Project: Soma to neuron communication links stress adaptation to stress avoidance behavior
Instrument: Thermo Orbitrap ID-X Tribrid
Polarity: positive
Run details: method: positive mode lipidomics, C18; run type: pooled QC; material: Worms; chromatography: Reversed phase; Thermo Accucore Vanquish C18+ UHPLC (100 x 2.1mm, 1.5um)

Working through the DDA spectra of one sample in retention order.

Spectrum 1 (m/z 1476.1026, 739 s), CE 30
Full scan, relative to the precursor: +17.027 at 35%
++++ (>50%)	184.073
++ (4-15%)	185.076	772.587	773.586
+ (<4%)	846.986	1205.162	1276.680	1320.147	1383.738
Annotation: No confident match or formula.

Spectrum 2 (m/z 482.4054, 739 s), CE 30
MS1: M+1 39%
++++ (>50%)	89.060	133.086	283.175 [C12H27O7+]
+++ (15-50%)	55.980	114.056	177.111
Annotation: Ion formula C25H56NO7+; adduct and structure open. Confidence 0.98.

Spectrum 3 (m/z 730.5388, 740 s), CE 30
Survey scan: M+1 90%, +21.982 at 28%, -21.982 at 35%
++++ (>50%)	589.517 [C38H69O4+]
+++ (15-50%)	590.529
++ (4-15%)	251.236 [C17H31O+]	363.667	465.935
Annotation: PE 35:2, C40H76NO8P, [M+H]+; phosphatidylethanolamine by its class-specific fragments.

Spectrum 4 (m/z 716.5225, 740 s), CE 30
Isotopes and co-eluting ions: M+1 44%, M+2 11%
++++ (>50%)	575.503 [C37H67O4+]
++ (4-15%)	81.070 [C6H9+]	83.085 [C6H11+]	95.085 [C7H11+]	97.101 [C7H13+]	109.101 [C8H13+]	121.101 [C9H13+]	135.117 [C10H15+]	233.226 [C17H29+]	251.237 [C17H31O+]	294.279 [C19H36NO+]	325.274 [C20H37O3+]	576.507
+ (<4%)	107.085	123.116	137.132	149.132	151.148
Annotation: PE 34:2, C39H74NO8P, [M+H]+; phosphatidylethanolamine by its class-specific fragments. Only the total of carbons and double bonds is known.

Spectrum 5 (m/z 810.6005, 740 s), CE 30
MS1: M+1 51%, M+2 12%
++++ (>50%)	184.073 [C5H15NO4P+]
++ (4-15%)	86.096 [C5H12N+]
+ (<4%)	162.956
Annotation: Level 3: PC 38:4 | C46H84NO8P | [M+H]+. Only the total of carbons and double bonds is known.

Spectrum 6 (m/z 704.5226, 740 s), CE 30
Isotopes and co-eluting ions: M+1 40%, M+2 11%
++++ (>50%)	563.503 [C36H67O4+]
++ (4-15%)	81.070 [C6H9+]	83.086 [C6H11+]	95.085 [C7H11+]	97.101 [C7H13+]	109.101 [C8H13+]	564.510 [C32H71NO4P+]
+ (<4%)	85.101	111.117	121.102	123.117	135.117	137.132	237.222	280.263	311.259
Annotation: [M+H]+ of PE 33:1, C38H74NO8P (rule-based lipid annotation).

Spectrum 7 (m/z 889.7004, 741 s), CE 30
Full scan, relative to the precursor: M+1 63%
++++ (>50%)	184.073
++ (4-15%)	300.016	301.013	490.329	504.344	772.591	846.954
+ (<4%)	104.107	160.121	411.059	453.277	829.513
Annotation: Unknown.

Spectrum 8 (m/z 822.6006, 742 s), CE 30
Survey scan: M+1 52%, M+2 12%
++++ (>50%)	184.073 [C5H15NO4P+]
+ (<4%)	86.096
Annotation: Best ion formula, uncertain: C47H85NO8P+.

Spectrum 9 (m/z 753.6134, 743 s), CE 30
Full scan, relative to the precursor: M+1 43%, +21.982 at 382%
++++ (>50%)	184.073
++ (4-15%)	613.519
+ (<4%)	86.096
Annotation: No confident match or formula.

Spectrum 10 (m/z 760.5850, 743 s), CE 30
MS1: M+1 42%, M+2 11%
++++ (>50%)	184.073 [C5H15NO4P+]
+ (<4%)	86.096
Annotation: C42H83NO8P+; most likely C42H82NO8P as [M+H]+. No structure assigned. Confidence 0.94.

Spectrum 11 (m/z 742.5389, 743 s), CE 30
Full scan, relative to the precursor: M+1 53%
++++ (>50%)	601.517 [C39H69O4+]
++ (4-15%)	81.070 [C6H9+]	95.086 [C7H11+]	109.101 [C8H13+]	447.011	601.626
Annotation: Fragments are those of a phosphatidylethanolamine. Mass fits PE 36:3, C41H76NO8P, as [M+H]+. Sum composition; the individual chains are not resolved.

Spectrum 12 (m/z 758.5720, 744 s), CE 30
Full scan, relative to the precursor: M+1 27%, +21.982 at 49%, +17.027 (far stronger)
++++ (>50%)	184.073 [C5H15NO4P+]
+++ (15-50%)	589.521 [C41H67NO+•]
++ (4-15%)	93.859	218.997	364.226 [C24H30NO2+]
Annotation: PC 34:2, C42H80NO8P, [M+H]+; phosphatidylcholine by its class-specific fragments. Sum composition; the individual chains are not resolved.

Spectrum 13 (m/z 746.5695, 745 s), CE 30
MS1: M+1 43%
++++ (>50%)	184.073 [C5H15NO4P+]
+ (<4%)	86.096
Annotation: Lipid PC 33:1 (C41H80NO8P, [M+H]+); chains and positions are not fixed. Confidence 0.95.

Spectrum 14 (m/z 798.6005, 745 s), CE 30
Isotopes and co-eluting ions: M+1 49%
++++ (>50%)	184.073 [C5H15NO4P+]
+ (<4%)	86.096
Annotation: Best ion formula, uncertain: C45H85NO8P+.

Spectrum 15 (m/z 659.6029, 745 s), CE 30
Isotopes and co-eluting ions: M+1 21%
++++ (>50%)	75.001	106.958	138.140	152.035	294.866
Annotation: No annotation.

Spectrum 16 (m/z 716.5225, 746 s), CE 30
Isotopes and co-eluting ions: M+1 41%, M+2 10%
++++ (>50%)	575.503 [C37H67O4+]
++ (4-15%)	81.070 [C6H9+]	83.085 [C6H11+]	95.085 [C7H11+]	97.101 [C7H13+]	109.101 [C8H13+]	121.101 [C9H13+]	135.117 [C10H15+]	294.279 [C19H36NO+]	325.273 [C20H37O3+]	576.507
+ (<4%)	107.085	111.117	123.117	137.132	149.132	233.226	251.237
Annotation: Lipid: PE 34:2 (C39H74NO8P, [M+H]+).

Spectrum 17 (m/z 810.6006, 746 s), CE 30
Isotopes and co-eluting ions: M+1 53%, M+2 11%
++++ (>50%)	184.073 [C5H15NO4P+]
++ (4-15%)	86.096 [C5H12N+]
+ (<4%)	162.955
Annotation: Fragments are those of a phosphatidylcholine. Mass fits PC 38:4, C46H84NO8P, as [M+H]+. Sum composition; the individual chains are not resolved.

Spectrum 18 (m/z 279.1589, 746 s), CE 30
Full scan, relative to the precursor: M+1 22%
++++ (>50%)	149.023 [C8H5O3+]
++ (4-15%)	131.086 [C10H11+]	155.947
Annotation: Ion formula C16H23O4+; adduct and structure open. Class: Benzene and substituted derivatives. Confidence 1.00.
Chance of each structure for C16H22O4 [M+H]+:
Dibutyl phthalate, CCCCOC(=O)c1ccccc1C(=O)OCCCC (0.26)
Diisobutyl phthalate, CC(C)COC(=O)c1ccccc1C(=O)OCC(C)C (0.05)
Octyl hydrogen phthalate, CCCCCCCCOC(=O)c1ccccc1C(=O)O (0.04)
other (0.65)

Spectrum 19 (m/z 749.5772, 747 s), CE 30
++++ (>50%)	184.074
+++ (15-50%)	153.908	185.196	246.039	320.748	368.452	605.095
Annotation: Unknown.

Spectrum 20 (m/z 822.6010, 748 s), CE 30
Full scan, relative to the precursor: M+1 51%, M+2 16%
++++ (>50%)	184.073 [C5H15NO4P+]
+ (<4%)	86.096
Annotation: Best ion formula, uncertain: C47H85NO8P+.

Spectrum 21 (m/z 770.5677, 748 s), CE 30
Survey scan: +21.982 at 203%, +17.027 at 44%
++++ (>50%)	184.073 [C5H15NO4P+]
+++ (15-50%)	601.518 [C39H69O4+]
++ (4-15%)	86.096 [C5H12N+]	95.978	121.872	170.058	251.215	400.800	743.275
Annotation: Ion formula C43H81NO8P+; adduct and structure open. Confidence 0.99.

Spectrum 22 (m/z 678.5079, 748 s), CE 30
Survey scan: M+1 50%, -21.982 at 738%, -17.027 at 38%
++++ (>50%)	537.489
++ (4-15%)	85.101 [C6H13+]	95.086 [C7H11+]	97.101 [C7H13+]	452.377
Annotation: Ion formula C41H69NNaO5+; adduct and structure open. This ion alone may not settle the call. Confidence 0.91.

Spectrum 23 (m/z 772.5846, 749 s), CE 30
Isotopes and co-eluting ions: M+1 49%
++++ (>50%)	184.073 [C5H15NO4P+]
+ (<4%)	86.096	772.585 [C43H83NO8P+ (precursor)]
Annotation: C43H83NO8P+; most likely C43H82NO8P as [M+H]+. No structure assigned. Confidence 0.99.

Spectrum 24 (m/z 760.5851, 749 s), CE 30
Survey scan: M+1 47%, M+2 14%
++++ (>50%)	184.073 [C5H15NO4P+]
+ (<4%)	86.096	760.585 [C42H83NO8P+ (precursor)]
Annotation: C42H83NO8P+; most likely C42H82NO8P as [M+H]+. No structure assigned. Confidence 0.94.

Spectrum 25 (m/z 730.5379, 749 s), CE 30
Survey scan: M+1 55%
++++ (>50%)	589.519 [C38H69O4+]
++ (4-15%)	81.070 [C6H9+]	95.085 [C7H11+]	390.175	590.513 [C37H68NO4+]	699.490
Annotation: Level 3: PE 35:2 | C40H76NO8P | [M+H]+. Only the total of carbons and double bonds is known.

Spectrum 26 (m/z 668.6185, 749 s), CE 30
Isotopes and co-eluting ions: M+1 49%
++++ (>50%)	283.263 [C18H35O2+]	311.294 [C20H39O2+]
+++ (15-50%)	668.617 [C41H82NO5+ (precursor)]
++ (4-15%)	178.905	249.055
Annotation: Ion formula C41H82NO5+; adduct and structure open. Confidence 0.94.

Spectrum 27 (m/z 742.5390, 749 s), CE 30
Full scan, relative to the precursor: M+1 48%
++++ (>50%)	601.519 [C39H69O4+]
++ (4-15%)	81.070 [C6H9+]	83.085 [C6H11+]	95.085 [C7H11+]	97.101 [C7H13+]	109.101 [C8H13+]	184.073	263.236 [C18H31O+]	602.524
+ (<4%)	163.147	164.981
Annotation: phosphatidylethanolamine; PE 36:3; C41H76NO8P; [M+H]+. Only the total of carbons and double bonds is known.

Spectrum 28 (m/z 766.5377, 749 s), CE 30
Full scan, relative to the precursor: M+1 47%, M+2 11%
++++ (>50%)	341.305 [C21H41O3+]	625.519 [C41H69O4+]
++ (4-15%)	81.070 [C6H9+]	91.054 [C7H7+]	93.070 [C7H9+]	95.085 [C7H11+]	97.101 [C7H13+]	105.070 [C8H9+]	109.101 [C8H13+]	117.070 [C9H9+]	119.086 [C9H11+]	123.117 [C9H15+]	131.085 [C10H11+]	133.101 [C10H13+]	201.165	328.265	395.315 [C24H43O4+]	626.520
Annotation: Lipid: PE 38:5 (C43H76NO8P, [M+H]+).

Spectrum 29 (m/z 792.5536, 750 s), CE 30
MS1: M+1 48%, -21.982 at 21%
++++ (>50%)	651.535 [C43H71O4+]
+++ (15-50%)	95.086 [C7H11+]	367.321 [C23H43O3+]
++ (4-15%)	83.086 [C6H11+]	91.054 [C7H7+]	93.070 [C7H9+]	97.101 [C7H13+]	109.101 [C8H13+]	111.116 [C8H15+]	119.085 [C9H11+]	121.102 [C9H13+]	123.116 [C9H15+]	131.086 [C10H11+]	135.117 [C10H15+]	159.117 [C12H15+]	184.074 [C5H15NO4P+]	293.283 [C20H37O+]	652.539
Annotation: Ion formula C45H79NO8P+; adduct and structure open. Confidence 1.00.
